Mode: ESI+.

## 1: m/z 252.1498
[252.149,7.91] [C16H18N3+ (precursor)] / [234.937,3.83] / [145.112,3.61] / [135.094,6.96] / [131.067,13.76] / [130.065,100.00] [C9H8N+] / [123.091,30.27] [C7H11N2+] / [122.082,10.02] / [121.078,4.47] / [118.921,3.52] / [108.071,3.48] / [103.054,5.11] [C8H7+] / [93.047,4.13] / [92.050,3.57]
Annotation: Likely formula C16H17N3 ([M+H]+, ion C16H18N3+). Class: Indoles and derivatives. It comes off at 296 s.

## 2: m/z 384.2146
[332.214,6.93] / [331.211,5.06] / [292.124,7.49] / [280.270,6.49] / [244.200,17.54] / [243.195,100.00] [C14H27O3+] / [212.202,19.54] / [155.015,10.05] / [120.079,7.49] / [110.117,5.93] / [98.984,10.49] [H4O4P+] / [95.086,10.36] [C7H11+] / [86.059,5.99] [C4H8NO+] / [84.082,5.37]
Annotation: Fragments are those of a lysophosphatidylethanolamine. Mass fits LPE 11:0, C16H34NO7P, as [M+H]+. The spectrum gives chain length, not branching or attachment site. It comes off at 298 s.

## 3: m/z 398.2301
[310.125,3.71] / [298.131,15.49] [C15H23O4P+•] / [289.126,4.47] / [280.120,5.00] / [268.120,7.23] / [259.114,3.55] / [258.214,12.87] / [257.211,100.00] [C15H29O3+] / [226.215,6.11] / [201.185,12.84] [C12H25O2+] / [183.172,7.20] / [132.065,4.21] [C5H10NO3+] / [109.101,18.90] [C8H13+] / [95.085,8.60] [C7H11+]
Annotation: Level 3: LPE 12:0 | C17H36NO7P | [M+H]+. It comes off at 311 s.

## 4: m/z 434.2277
[392.188,4.63] / [391.185,25.83] [C16H33NaO7P+] / [293.211,3.00] / [272.230,19.07] / [271.227,100.00] [C16H31O3+] / [233.211,2.96] / [215.201,7.59] [C13H27O2+] / [195.003,5.15] [C3H9NaO6P+] / [164.008,16.27] [C2H8NNaO4P+] / [136.931,3.40] / [123.117,8.79] [C9H15+] / [120.966,29.83] / [109.101,5.70] [C8H13+] / [97.099,2.93]
Annotation: [M+Na]+ of LPE 13:0, C18H38NO7P. It comes off at 327 s.

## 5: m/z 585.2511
[585.251,100.00] [C26H42NaO13+ (precursor)] / [499.213,15.12] [C22H36NaO11+] / [481.205,20.18] / [399.162,15.32] / [395.167,17.92] [C18H28NaO8+] / [381.150,30.71] [C17H26NaO8+] / [313.127,20.81] / [309.132,13.42] / [295.114,48.27] [C13H20NaO6+] / [285.242,36.65] [C17H33O3+] / [281.098,12.52] [C12H18NaO6+] / [271.226,15.30] [C16H31O3+] / [209.080,22.00] [C11H13O4+] / [195.063,13.82] [C8H12NaO4+]
Annotation: Likely formula C26H42O13 ([M+Na]+, ion C26H42NaO13+). It comes off at 330 s.

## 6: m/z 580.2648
[309.014,5.95] / [299.258,4.17] [C18H35O3+] / [291.002,8.08] [C6H13O9P2+] / [287.250,2.37] / [286.245,23.21] / [285.242,100.00] [C17H33O3+] / [272.231,2.58] / [271.227,14.90] [C16H31O3+] / [254.245,2.35] / [234.977,13.22] [C3H9O8P2+] / [173.021,6.62] [C3H10O6P+] / [155.010,13.73] [C3H8O5P+] / [129.103,2.47] / [98.984,3.22]
Annotation: The ion is C22H48NO12P2+. It comes off at 332 s.

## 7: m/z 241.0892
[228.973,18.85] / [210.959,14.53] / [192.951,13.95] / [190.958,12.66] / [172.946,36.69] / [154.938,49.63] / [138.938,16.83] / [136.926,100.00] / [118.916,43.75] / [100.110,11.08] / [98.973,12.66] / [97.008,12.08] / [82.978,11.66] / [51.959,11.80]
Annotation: Not annotated. It comes off at 338 s.

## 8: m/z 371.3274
[371.327,40.19] [C21H43N2O3+ (precursor)] / [369.300,4.97] / [352.282,4.97] / [148.116,8.17] / [147.113,42.94] [C6H15N2O2+] / [131.090,8.83] / [130.086,100.00] [C6H12NO2+] / [129.102,49.27] [C6H13N2O+] / [115.086,4.34] / [113.061,5.76] / [112.075,5.63] [C6H10NO+] / [109.100,6.23] / [95.085,9.95] [C7H11+] / [84.080,58.25] [C5H10N+]
Annotation: C21H42N2O3, [M+H]+: CCCCCCCCCCCCCCC(=O)NC(CCCCN)C(=O)O or an isomer (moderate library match). Chain isomers are possible. It comes off at 360 s.

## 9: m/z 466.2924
[435.177,5.66] / [420.222,8.91] / [327.282,9.34] / [326.276,26.32] / [325.273,100.00] [C20H37O3+] / [299.258,24.22] [C18H35O3+] / [294.278,21.37] [C19H36NO+] / [233.221,6.41] / [173.021,7.24] [C3H10O6P+] / [155.009,5.70] / [128.070,7.15] [C6H10NO2+] / [123.112,5.92] / [121.102,6.67] / [97.100,5.92]
Annotation: Fragments are those of a lysophosphatidylethanolamine. Mass fits LPE 17:1, C22H44NO7P, as [M+H]+. It comes off at 379 s.

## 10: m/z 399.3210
[379.314,6.20] / [340.283,4.56] [C20H38NO3+] / [296.293,5.86] [C19H38NO+] / [190.127,4.91] / [189.123,61.87] [C8H17N2O3+] / [173.104,5.16] / [172.096,24.54] [C8H14NO3+] / [130.086,12.16] [C6H12NO2+] / [129.103,10.73] / [126.092,7.03] / [113.080,4.84] / [112.999,7.03] [C3HN2O3+] / [112.075,100.00] [C6H10NO+] / [94.066,10.25] [C6H8N+]
Annotation: Likely formula C22H42N2O4 ([M+H]+, ion C22H43N2O4+). It comes off at 380 s.
Candidates for C22H42N2O4 [M+H]+, with the chance of each: CCCCCCCCCCCCCC(=O)NCCCCC(NC(C)=O)C(=O)O (in silico) (0.11); CCCCCCCCCCCCCC(=O)NC(CCCCNC(C)=O)C(=O)O (in silico) (0.04); none of these (0.85)

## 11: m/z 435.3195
[435.319,100.00] [C23H44N2NaO4+ (precursor)] / [433.232,1.05] / [417.301,0.76] / [299.259,0.75] [C18H35O3+] / [212.110,1.09] / [211.106,3.52] [C8H16N2NaO3+] / [195.083,1.47] / [194.079,11.51] [C8H13NNaO3+] / [193.096,2.98] [C10H13N2O2+] / [189.122,1.17] / [172.096,0.75] [C8H14NO3+] / [151.085,1.44] / [150.089,1.68] [C7H13NNaO+] / [112.073,1.72] [C4H11NNaO+]
Annotation: Likely formula C23H44N2O4 ([M+Na]+, ion C23H44N2NaO4+). Class: Carboxylic acids and derivatives. It comes off at 397 s.
Candidates for C23H44N2O4 [M+Na]+, with the chance of each: CCCCCCCCCCCCCCC(=O)NC(CCCCNC(C)=O)C(=O)O (in silico) (0.13); CCCCCCCCCCCCCCC(=O)NCCCCC(NC(C)=O)C(=O)O (in silico) (0.03); N-Stearoyl glutamine, CCCCCCCCCCCCCCCCCC(=O)NC(CCC(N)=O)C(=O)O (0.03); none of these (0.81)

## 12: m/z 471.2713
[327.289,2.23] / [301.267,4.10] / [300.261,22.53] / [299.258,100.00] [C18H35O3+] / [243.230,2.73] / [173.023,6.38] / [155.010,10.98] [C3H8O5P+] / [123.115,3.31] / [111.115,2.65] / [109.101,2.33] / [98.983,8.44] [H4O4P+] / [95.085,3.13]
Annotation: [M+H]+ of LPG 15:0, C21H43O9P. It comes off at 400 s.

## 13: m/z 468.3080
[328.291,7.89] / [327.290,31.88] [C20H39O3+] / [313.277,2.44] / [300.262,8.72] / [299.258,100.00] [C18H35O3+] / [296.295,4.66] [C19H38NO+] / [243.237,2.71] / [173.020,8.86] [C3H10O6P+] / [155.010,13.75] [C3H8O5P+] / [137.132,2.69] / [109.102,2.98] / [98.984,6.51] [H4O4P+] / [97.100,2.43] / [95.084,4.16] [C7H11+]
Annotation: Fragments are those of a lysophosphatidylethanolamine. Mass fits LPE 17:0, C22H46NO7P, as [M+H]+. The spectrum gives chain length, not branching or attachment site. It comes off at 402 s.

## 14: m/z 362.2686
[312.255,2.93] / [266.249,2.30] / [166.086,20.09] [C9H12NO2+] / [150.058,6.89] / [149.060,2.46] / [133.032,11.55] / [131.049,4.48] [C9H7O+] / [121.084,12.17] / [120.081,100.00] [C8H10N+] / [109.101,2.46] / [107.049,3.92] / [104.053,6.84] / [103.052,5.73] / [97.102,2.47]
Annotation: Likely formula C22H35NO3 ([M+H]+, ion C22H36NO3+). It comes off at 440 s.
Candidates for C22H35NO3 [M+H]+, with the chance of each: 3-phenyl-2-(tridecanoylamino)propanoic acid, CCCCCCCCCCCCC(=O)NC(Cc1ccccc1)C(=O)O (in silico) (0.07); none of these (0.93)

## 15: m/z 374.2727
[327.271,8.16] / [326.269,45.53] [C19H36NO3+] / [280.263,20.10] [C18H34NO+] / [166.086,17.81] [C9H12NO2+] / [150.059,84.62] [C5H12NO2S+] / [135.027,7.21] [C8H7S+] / [134.036,8.50] / [133.032,100.00] [C5H9O2S+] / [120.080,85.40] [C8H10N+] / [109.102,7.53] [C8H13+] / [106.049,7.54] [C3H8NO3+] / [104.052,70.75] [C4H10NS+] / [102.056,10.22] [C4H8NO2+] / [95.085,7.79] [C7H11+]
Annotation: Likely formula C20H39NO3S ([M+H]+, ion C20H40NO3S+). Class: Carboxylic acids and derivatives. It comes off at 460 s.

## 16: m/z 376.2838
[326.272,8.31] / [280.266,5.93] / [166.086,21.90] [C9H12NO2+] / [150.056,5.80] / [149.058,10.60] / [135.029,4.85] / [133.031,15.06] / [131.053,7.87] / [121.083,14.76] / [120.081,100.00] [C8H10N+] / [107.051,4.50] / [103.055,10.25] [C8H7+] / [102.055,5.15] [C4H8NO2+] / [95.084,6.06]
Annotation: Likely formula C23H37NO3 ([M+H]+, ion C23H38NO3+). Class: Carboxylic acids and derivatives. It comes off at 465 s.
Candidates for C23H37NO3 [M+H]+, with the chance of each: N-Tetradecanoylphenylalanine, CCCCCCCCCCCCCC(=O)NC(Cc1ccccc1)C(=O)O (0.33); none of these (0.67)

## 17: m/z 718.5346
[579.527,21.52] / [578.522,47.97] / [577.519,100.00] [C37H69O4+] / [576.502,11.49] / [575.499,10.79] / [549.485,14.27] [C35H65O4+] / [313.272,7.31] [C19H37O3+] / [299.258,8.36] [C18H35O3+] / [280.265,7.24] [C18H34NO+] / [265.251,23.40] [C18H33O+] / [195.003,19.49] / [123.115,8.91] / [97.100,6.90] / [95.085,9.54] [C7H11+]
Annotation: Lipid: PE 34:1 (C39H76NO8P, [M+H]+). Sum composition; the individual chains are not resolved. It comes off at 508 s.

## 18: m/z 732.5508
[593.536,12.43] / [592.539,33.33] [C34H75NO4P+] / [591.532,100.00] [C38H71O4+] / [590.527,13.38] [C34H73NO4P+] / [589.518,12.43] [C38H69O4+] / [563.499,8.33] / [327.292,12.28] [C23H37N+•] / [308.296,10.53] [C20H38NO+] / [265.248,9.50] / [253.253,9.58] [C17H33O+] / [165.169,8.84] / [121.100,8.77] [C9H13+] / [109.101,9.65] [C8H13+] / [95.085,8.33] [C7H11+]
Annotation: [M+H]+ of PE 35:1, C40H78NO8P (rule-based lipid annotation). It comes off at 509 s.

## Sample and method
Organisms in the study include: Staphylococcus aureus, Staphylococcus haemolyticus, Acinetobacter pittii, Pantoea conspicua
Instrument: maXis
Run details: material: bacterial isolate extract; method: C18 reversed phase, positive mode, maXis Impact; extract: 50% methanol
Project: Metabolome vs Metagenome Project
Tags: Bacteria, ISS
Repository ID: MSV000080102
